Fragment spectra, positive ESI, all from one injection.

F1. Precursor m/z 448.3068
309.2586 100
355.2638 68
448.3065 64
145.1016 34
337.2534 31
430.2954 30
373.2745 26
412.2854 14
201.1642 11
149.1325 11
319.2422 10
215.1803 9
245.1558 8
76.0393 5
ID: The ion is C26H42NO5+. Class: Steroids and steroid derivatives. (p = 1.00). It comes off at 258 s. Collision energy 30.
Assigned peaks: 448.3065 C26H42NO5+ (precursor) | 430.2954 C26H40NO4+ | 412.2854 C26H38NO3+ | 373.2745 C24H37O3+ | 355.2638 C24H35O2+ | 337.2534 C24H33O+ | 319.2422 C24H31+ | 309.2586 C23H33+ | 215.1803 C16H23+ | 201.1642 C15H21+ | 149.1325 C11H17+ | 145.1016 C11H13+ | 76.0393 C2H6NO2+

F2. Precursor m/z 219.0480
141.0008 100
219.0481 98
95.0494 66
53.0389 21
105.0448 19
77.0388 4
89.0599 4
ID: C12H11O2S+; most likely C12H10O2S as [M+H]+. No structure assigned. Class: Benzene and substituted derivatives. (p = 1.00). It comes off at 255 s. Collision energy 30.
Assigned peaks: 219.0481 C12H11O2S+ (precursor) | 141.0008 C6H5O2S+ | 95.0494 C6H7O+ | 77.0388 C6H5+ | 53.0389 C4H5+
Possible structures for C12H10O2S [M+H]+ (probability): Diphenylsulfone, O=S(=O)(c1ccccc1)c1ccccc1: 45% | not listed: 55%

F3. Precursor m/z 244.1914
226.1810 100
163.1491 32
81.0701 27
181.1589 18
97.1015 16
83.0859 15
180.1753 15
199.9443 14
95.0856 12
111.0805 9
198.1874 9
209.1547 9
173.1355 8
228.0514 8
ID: The ion is C13H26NO3+. Class: Fatty Acyls. (p = 1.00). It comes off at 252 s. Collision energy 30.
Assigned peaks: 226.1810 C13H24NO2+ | 209.1547 C13H21O2+ | 181.1589 C12H21O+ | 180.1753 C12H22N+ | 163.1491 C12H19+ | 111.0805 C7H11O+ | 97.1015 C7H13+ | 95.0856 C7H11+ | 83.0859 C6H11+ | 81.0701 C6H9+

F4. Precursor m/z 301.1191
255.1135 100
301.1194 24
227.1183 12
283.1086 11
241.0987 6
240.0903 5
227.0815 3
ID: C16H17N2O4+; most likely C16H16N2O4 as [M+H]+. No structure assigned. (p = 0.86). It comes off at 259 s. Collision energy 30.
Assigned peaks: 301.1194 C16H17N2O4+ (precursor) | 283.1086 C16H15N2O3+ | 255.1135 C15H15N2O2+ | 241.0987 C14H13N2O2+ | 227.1183 C14H15N2O+
Possible structures for C16H16N2O4 [M+H]+ (probability): C=CC1=C(C)C(=CC2=C(C)C(=CCC(=O)O)C(=O)N2)NC1=O (in silico): 5% | C=CC1=C(C)C(=O)NC1=CC1=C(C)C(=CCC(=O)O)C(=O)N1 (in silico): 5% | not listed: 90%

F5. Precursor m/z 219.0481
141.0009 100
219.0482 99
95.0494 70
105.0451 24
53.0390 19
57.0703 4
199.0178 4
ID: C12H11O2S+; most likely C12H10O2S as [M+H]+. No structure assigned. Class: Benzene and substituted derivatives. (p = 1.00). It comes off at 259 s. Collision energy 30.
Assigned peaks: 219.0482 C12H11O2S+ (precursor) | 141.0009 C6H5O2S+ | 95.0494 C6H7O+ | 53.0390 C4H5+
Possible structures for C12H10O2S [M+H]+ (probability): Diphenylsulfone, O=S(=O)(c1ccccc1)c1ccccc1: 45% | not listed: 55%

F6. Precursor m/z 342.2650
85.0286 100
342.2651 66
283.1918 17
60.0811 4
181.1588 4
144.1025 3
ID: [M+H]+ of CAR 12:1, C19H35NO4 (rule-based lipid annotation). The chain is known only by its carbons and double bonds. It comes off at 251 s. Collision energy 30.
Assigned peaks: 342.2651 C19H36NO4+ (precursor) | 283.1918 C16H27O4+ | 85.0286 C4H5O2+ | 60.0811 C3H10N+

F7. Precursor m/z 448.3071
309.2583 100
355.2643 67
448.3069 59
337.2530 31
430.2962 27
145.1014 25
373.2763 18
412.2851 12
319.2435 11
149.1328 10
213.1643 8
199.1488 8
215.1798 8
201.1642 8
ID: The ion is C26H42NO5+. Class: Steroids and steroid derivatives. (p = 1.00). It comes off at 251 s. Collision energy 30.
Assigned peaks: 448.3069 C26H42NO5+ (precursor) | 430.2962 C26H40NO4+ | 412.2851 C26H38NO3+ | 355.2643 C24H35O2+ | 337.2530 C24H33O+ | 319.2435 C24H31+ | 309.2583 C23H33+ | 215.1798 C16H23+ | 213.1643 C16H21+ | 201.1642 C15H21+ | 199.1488 C15H19+ | 149.1328 C11H17+ | 145.1014 C11H13+

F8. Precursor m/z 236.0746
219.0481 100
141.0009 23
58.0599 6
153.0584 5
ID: The ion is C12H14NO2S+. (p = 0.92). It comes off at 253 s. Collision energy 30.
Assigned peaks: 219.0481 C12H11O2S+ | 141.0009 C6H5O2S+

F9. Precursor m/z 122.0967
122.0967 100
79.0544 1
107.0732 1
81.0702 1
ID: The ion is C8H12N+. Class: Pyridines and derivatives. (p = 1.00). It comes off at 256 s. Collision energy 30.
Assigned peaks: 122.0967 C8H12N+ (precursor) | 107.0732 C7H9N+• | 81.0702 C6H9+ | 79.0544 C6H7+

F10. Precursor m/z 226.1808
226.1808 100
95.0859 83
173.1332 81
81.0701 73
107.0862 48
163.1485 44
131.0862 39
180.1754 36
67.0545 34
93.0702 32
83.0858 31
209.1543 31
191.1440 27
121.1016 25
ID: The ion is C13H24NO2+. (p = 1.00). It comes off at 251 s. Collision energy 30.
Assigned peaks: 226.1808 C13H24NO2+ (precursor) | 209.1543 C13H21O2+ | 191.1440 C13H19O+ | 180.1754 C12H22N+ | 173.1332 C13H17+ | 163.1485 C12H19+ | 131.0862 C10H11+ | 121.1016 C9H13+ | 107.0862 C8H11+ | 95.0859 C7H11+ | 93.0702 C7H9+ | 83.0858 C6H11+ | 81.0701 C6H9+ | 67.0545 C5H7+

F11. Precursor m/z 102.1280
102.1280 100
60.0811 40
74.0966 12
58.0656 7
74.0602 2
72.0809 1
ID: The ion is C6H16N+. Class: Organonitrogen compounds. (p = 1.00). It comes off at 260 s. Collision energy 30.
Assigned peaks: 102.1280 C6H16N+ (precursor) | 74.0966 C4H12N+ | 60.0811 C3H10N+ | 58.0656 C3H8N+

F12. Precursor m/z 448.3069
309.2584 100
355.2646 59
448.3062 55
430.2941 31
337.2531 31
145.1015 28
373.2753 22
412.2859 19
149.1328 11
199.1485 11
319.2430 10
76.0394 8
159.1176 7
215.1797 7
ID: C26H42NO5+; most likely C26H41NO5 as [M+H]+. No structure assigned. Class: Steroids and steroid derivatives. (p = 0.92). It comes off at 254 s. Collision energy 30.
Assigned peaks: 448.3062 C26H42NO5+ (precursor) | 412.2859 C26H38NO3+ | 373.2753 C24H37O3+ | 355.2646 C24H35O2+ | 337.2531 C24H33O+ | 319.2430 C24H31+ | 309.2584 C23H33+ | 215.1797 C16H23+ | 199.1485 C15H19+ | 159.1176 C12H15+ | 149.1328 C11H17+ | 145.1015 C11H13+ | 76.0394 C2H6NO2+
Possible structures for C26H41NO5 [M+H]+ (probability): CC(CCC(=O)NCC(=O)O)C1CCC2C3CCC4CC(O)CCC4(C)C3CC(=O)C12C (in silico): 16% | not listed: 84%

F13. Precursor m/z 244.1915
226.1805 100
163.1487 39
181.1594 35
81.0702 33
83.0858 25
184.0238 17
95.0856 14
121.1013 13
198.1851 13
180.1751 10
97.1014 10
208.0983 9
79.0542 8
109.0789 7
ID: C13H26NO3+; most likely C13H25NO3 as [M+H]+. No structure assigned. Class: Fatty Acyls. (p = 0.94). It comes off at 258 s. Collision energy 30.
Assigned peaks: 226.1805 C13H24NO2+ | 198.1851 C12H24NO+ | 181.1594 C12H21O+ | 180.1751 C12H22N+ | 163.1487 C12H19+ | 121.1013 C9H13+ | 97.1014 C7H13+ | 95.0856 C7H11+ | 83.0858 C6H11+ | 81.0702 C6H9+ | 79.0542 C6H7+
Possible structures for C13H25NO3 [M+H]+ (probability): 12-formamidododecanoic acid, O=CNCCCCCCCCCCCC(=O)O: 16% | N-Undecanoylglycine, CCCCCCCCCCC(=O)NCC(=O)O: 9% | 13-amino-13-oxotridecanoic acid, NC(=O)CCCCCCCCCCCC(=O)O (in silico): 3% | not listed: 72%

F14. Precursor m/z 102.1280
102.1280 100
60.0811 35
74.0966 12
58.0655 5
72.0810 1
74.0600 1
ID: The ion is C6H16N+. Class: Organonitrogen compounds. (p = 1.00). It comes off at 257 s. Collision energy 30.
Assigned peaks: 102.1280 C6H16N+ (precursor) | 74.0966 C4H12N+ | 60.0811 C3H10N+ | 58.0655 C3H8N+

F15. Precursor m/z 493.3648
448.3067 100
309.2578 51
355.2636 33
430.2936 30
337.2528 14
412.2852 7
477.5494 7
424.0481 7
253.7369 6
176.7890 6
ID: Unknown. It comes off at 254 s. Collision energy 30.

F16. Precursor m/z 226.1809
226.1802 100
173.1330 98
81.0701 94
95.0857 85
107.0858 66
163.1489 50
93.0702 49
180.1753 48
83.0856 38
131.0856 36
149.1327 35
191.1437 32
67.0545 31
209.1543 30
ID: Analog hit: Brassylic acid | O=C(O)CCCCCCCCCCCC(=O)O | [M+H-H2O]+ | delta -0.9840 | +HN -O. Ion formula C13H24NO2+. The formula is firmer than the structure. May be an in-source fragment of F13. It comes off at 261 s. Collision energy 30.
Assigned peaks: 226.1802 C13H24NO2+ (precursor) | 209.1543 C13H21O2+ | 191.1437 C13H19O+ | 180.1753 C12H22N+ | 173.1330 C13H17+ | 163.1489 C12H19+ | 149.1327 C11H17+ | 131.0856 C10H11+ | 107.0858 C8H11+ | 95.0857 C7H11+ | 93.0702 C7H9+ | 83.0856 C6H11+ | 81.0701 C6H9+

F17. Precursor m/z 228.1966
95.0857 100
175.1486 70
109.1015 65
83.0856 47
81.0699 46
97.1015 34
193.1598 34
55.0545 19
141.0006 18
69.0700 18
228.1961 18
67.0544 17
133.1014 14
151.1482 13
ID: The ion is C13H26NO2+. Class: Fatty Acyls. (p = 1.00). It comes off at 253 s. Collision energy 30.
Assigned peaks: 228.1961 C13H26NO2+ (precursor) | 193.1598 C13H21O+ | 175.1486 C13H19+ | 151.1482 C11H19+ | 133.1014 C10H13+ | 109.1015 C8H13+ | 97.1015 C7H13+ | 95.0857 C7H11+ | 83.0856 C6H11+ | 81.0699 C6H9+ | 69.0700 C5H9+ | 67.0544 C5H7+ | 55.0545 C4H7+

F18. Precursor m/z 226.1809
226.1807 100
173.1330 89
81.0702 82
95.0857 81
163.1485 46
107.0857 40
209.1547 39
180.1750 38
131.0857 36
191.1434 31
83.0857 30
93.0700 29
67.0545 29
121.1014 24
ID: The ion is C13H24NO2+. (p = 0.99). It comes off at 257 s. Collision energy 30.
Assigned peaks: 226.1807 C13H24NO2+ (precursor) | 209.1547 C13H21O2+ | 191.1434 C13H19O+ | 180.1750 C12H22N+ | 173.1330 C13H17+ | 163.1485 C12H19+ | 131.0857 C10H11+ | 121.1014 C9H13+ | 107.0857 C8H11+ | 95.0857 C7H11+ | 93.0700 C7H9+ | 83.0857 C6H11+ | 81.0702 C6H9+ | 67.0545 C5H7+

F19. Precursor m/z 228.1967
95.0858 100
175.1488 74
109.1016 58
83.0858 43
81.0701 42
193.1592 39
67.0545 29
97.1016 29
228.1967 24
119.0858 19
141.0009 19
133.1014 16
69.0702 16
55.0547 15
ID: The ion is C13H26NO2+. Class: Fatty Acyls. (p = 1.00). It comes off at 260 s. Collision energy 30.
Assigned peaks: 228.1967 C13H26NO2+ (precursor) | 193.1592 C13H21O+ | 175.1488 C13H19+ | 133.1014 C10H13+ | 119.0858 C9H11+ | 109.1016 C8H13+ | 97.1016 C7H13+ | 95.0858 C7H11+ | 83.0858 C6H11+ | 81.0701 C6H9+ | 69.0702 C5H9+ | 67.0545 C5H7+ | 55.0547 C4H7+

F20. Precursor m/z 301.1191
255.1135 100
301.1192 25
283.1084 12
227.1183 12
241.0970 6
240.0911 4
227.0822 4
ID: C16H17N2O4+; most likely C16H16N2O4 as [M+H]+. No structure assigned. (p = 0.86). It comes off at 262 s. Collision energy 30.
Assigned peaks: 301.1192 C16H17N2O4+ (precursor) | 283.1084 C16H15N2O3+ | 255.1135 C15H15N2O2+ | 241.0970 C14H13N2O2+ | 227.1183 C14H15N2O+
Possible structures for C16H16N2O4 [M+H]+ (probability): C=CC1=C(C)C(=CC2=C(C)C(=CCC(=O)O)C(=O)N2)NC1=O (in silico): 5% | C=CC1=C(C)C(=O)NC1=CC1=C(C)C(=CCC(=O)O)C(=O)N1 (in silico): 5% | not listed: 90%

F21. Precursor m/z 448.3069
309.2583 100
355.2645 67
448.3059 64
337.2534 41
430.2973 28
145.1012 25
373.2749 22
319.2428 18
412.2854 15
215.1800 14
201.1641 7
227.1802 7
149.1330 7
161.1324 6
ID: The ion is C26H42NO5+. Class: Steroids and steroid derivatives. (p = 1.00). It comes off at 261 s. Collision energy 30.
Assigned peaks: 448.3059 C26H42NO5+ (precursor) | 430.2973 C26H40NO4+ | 412.2854 C26H38NO3+ | 373.2749 C24H37O3+ | 355.2645 C24H35O2+ | 337.2534 C24H33O+ | 319.2428 C24H31+ | 309.2583 C23H33+ | 227.1802 C17H23+ | 215.1800 C16H23+ | 201.1641 C15H21+ | 161.1324 C12H17+ | 149.1330 C11H17+ | 145.1012 C11H13+

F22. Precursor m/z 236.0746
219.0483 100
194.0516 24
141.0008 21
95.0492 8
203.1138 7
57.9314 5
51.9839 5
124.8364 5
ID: C12H10O2S, seen as [M+NH4]+; assigned to Diphenylsulfone, O=S(=O)(c1ccccc1)c1ccccc1. Class: Benzene and substituted derivatives. (p = 0.93). It comes off at 260 s. Collision energy 30.
Assigned peaks: 219.0483 C12H11O2S+ | 141.0008 C6H5O2S+ | 95.0492 C6H7O+
Possible structures for C12H10O2S [M+NH4]+ (probability): Diphenylsulfone, O=S(=O)(c1ccccc1)c1ccccc1: 93% | not listed: 7%

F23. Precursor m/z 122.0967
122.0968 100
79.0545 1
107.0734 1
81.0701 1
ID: The ion is C8H12N+. (p = 1.00). It comes off at 259 s. Collision energy 30.
Assigned peaks: 122.0968 C8H12N+ (precursor) | 107.0734 C7H9N+• | 81.0701 C6H9+ | 79.0545 C6H7+

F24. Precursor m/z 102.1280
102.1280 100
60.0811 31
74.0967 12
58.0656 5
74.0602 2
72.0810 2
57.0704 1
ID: The ion is C6H16N+. Class: Organonitrogen compounds. (p = 1.00). It comes off at 251 s. Collision energy 30.
Assigned peaks: 102.1280 C6H16N+ (precursor) | 74.0967 C4H12N+ | 72.0810 C4H10N+ | 60.0811 C3H10N+ | 58.0656 C3H8N+

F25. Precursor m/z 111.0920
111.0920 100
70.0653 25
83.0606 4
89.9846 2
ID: The ion is C6H11N2+. (p = 0.99). It comes off at 259 s. Collision energy 30.
Assigned peaks: 111.0920 C6H11N2+ (precursor) | 83.0606 C4H7N2+ | 70.0653 C4H8N+

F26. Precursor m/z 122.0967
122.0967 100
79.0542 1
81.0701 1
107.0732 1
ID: The ion is C8H12N+. (p = 1.00). It comes off at 253 s. Collision energy 30.
Assigned peaks: 122.0967 C8H12N+ (precursor) | 107.0732 C7H9N+• | 81.0701 C6H9+ | 79.0542 C6H7+

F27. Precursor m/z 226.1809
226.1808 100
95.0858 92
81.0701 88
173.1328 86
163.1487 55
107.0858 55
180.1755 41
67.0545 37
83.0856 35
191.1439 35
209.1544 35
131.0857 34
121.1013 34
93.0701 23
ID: The ion is C13H24NO2+. (p = 0.99). It comes off at 254 s. Collision energy 30.
Assigned peaks: 226.1808 C13H24NO2+ (precursor) | 209.1544 C13H21O2+ | 191.1439 C13H19O+ | 180.1755 C12H22N+ | 173.1328 C13H17+ | 163.1487 C12H19+ | 131.0857 C10H11+ | 121.1013 C9H13+ | 107.0858 C8H11+ | 95.0858 C7H11+ | 93.0701 C7H9+ | 83.0856 C6H11+ | 81.0701 C6H9+ | 67.0545 C5H7+

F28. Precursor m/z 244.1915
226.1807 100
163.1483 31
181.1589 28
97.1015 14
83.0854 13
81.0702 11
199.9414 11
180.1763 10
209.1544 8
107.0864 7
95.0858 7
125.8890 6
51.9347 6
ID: C13H26NO3+; most likely C13H25NO3 as [M+H]+. No structure assigned. Class: Fatty Acyls. (p = 0.95). It comes off at 255 s. Collision energy 30.
Assigned peaks: 226.1807 C13H24NO2+ | 209.1544 C13H21O2+ | 181.1589 C12H21O+ | 163.1483 C12H19+ | 107.0864 C8H11+ | 97.1015 C7H13+ | 95.0858 C7H11+ | 83.0854 C6H11+ | 81.0702 C6H9+
Possible structures for C13H25NO3 [M+H]+ (probability): 12-formamidododecanoic acid, O=CNCCCCCCCCCCCC(=O)O: 16% | N-Undecanoylglycine, CCCCCCCCCCC(=O)NCC(=O)O: 9% | 13-amino-13-oxotridecanoic acid, NC(=O)CCCCCCCCCCCC(=O)O (in silico): 3% | not listed: 72%

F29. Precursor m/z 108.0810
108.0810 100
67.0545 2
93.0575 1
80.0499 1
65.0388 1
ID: The ion is C7H10N+. Class: Pyridines and derivatives. (p = 1.00). It comes off at 257 s. Collision energy 30.
Assigned peaks: 108.0810 C7H10N+ (precursor) | 93.0575 C6H7N+• | 80.0499 C5H6N+ | 67.0545 C5H7+ | 65.0388 C5H5+

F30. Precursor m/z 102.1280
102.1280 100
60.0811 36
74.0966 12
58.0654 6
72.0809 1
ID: The ion is C6H16N+. Class: Organonitrogen compounds. (p = 1.00). It comes off at 254 s. Collision energy 30.
Assigned peaks: 102.1280 C6H16N+ (precursor) | 74.0966 C4H12N+ | 72.0809 C4H10N+ | 60.0811 C3H10N+ | 58.0654 C3H8N+

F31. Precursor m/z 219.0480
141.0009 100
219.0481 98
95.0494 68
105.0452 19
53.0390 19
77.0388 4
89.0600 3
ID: C12H11O2S+; most likely C12H10O2S as [M+H]+. No structure assigned. Class: Benzene and substituted derivatives. (p = 1.00). It comes off at 252 s. Collision energy 30.
Assigned peaks: 219.0481 C12H11O2S+ (precursor) | 141.0009 C6H5O2S+ | 95.0494 C6H7O+ | 77.0388 C6H5+ | 53.0390 C4H5+
Possible structures for C12H10O2S [M+H]+ (probability): Diphenylsulfone, O=S(=O)(c1ccccc1)c1ccccc1: 45% | not listed: 55%

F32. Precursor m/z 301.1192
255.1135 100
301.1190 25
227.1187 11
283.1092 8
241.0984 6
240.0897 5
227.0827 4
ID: C16H17N2O4+; most likely C16H16N2O4 as [M+H]+. No structure assigned. (p = 0.86). It comes off at 256 s. Collision energy 30.
Assigned peaks: 301.1190 C16H17N2O4+ (precursor) | 283.1092 C16H15N2O3+ | 255.1135 C15H15N2O2+ | 241.0984 C14H13N2O2+ | 227.1187 C14H15N2O+ | 227.0827 C13H11N2O2+
Possible structures for C16H16N2O4 [M+H]+ (probability): C=CC1=C(C)C(=CC2=C(C)C(=CCC(=O)O)C(=O)N2)NC1=O (in silico): 5% | C=CC1=C(C)C(=O)NC1=CC1=C(C)C(=CCC(=O)O)C(=O)N1 (in silico): 5% | not listed: 90%

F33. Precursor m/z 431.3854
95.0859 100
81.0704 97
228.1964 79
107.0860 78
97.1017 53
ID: Best ion formula, uncertain: C24H51N2O4+. (p = 0.78). It comes off at 255 s. Collision energy 30.
Assigned peaks: 228.1964 C13H26NO2+ | 107.0860 C8H11+ | 97.1017 C7H13+ | 95.0859 C7H11+ | 81.0704 C6H9+

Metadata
Sample origin: Homo sapiens
Acquired on: Thermo Q Exactive Plus Orbitrap
Material: jejunum lumen supernatant
Time: time point 9
Method: HILIC, positive mode
Sample metadata: factor: Time point 9
Study: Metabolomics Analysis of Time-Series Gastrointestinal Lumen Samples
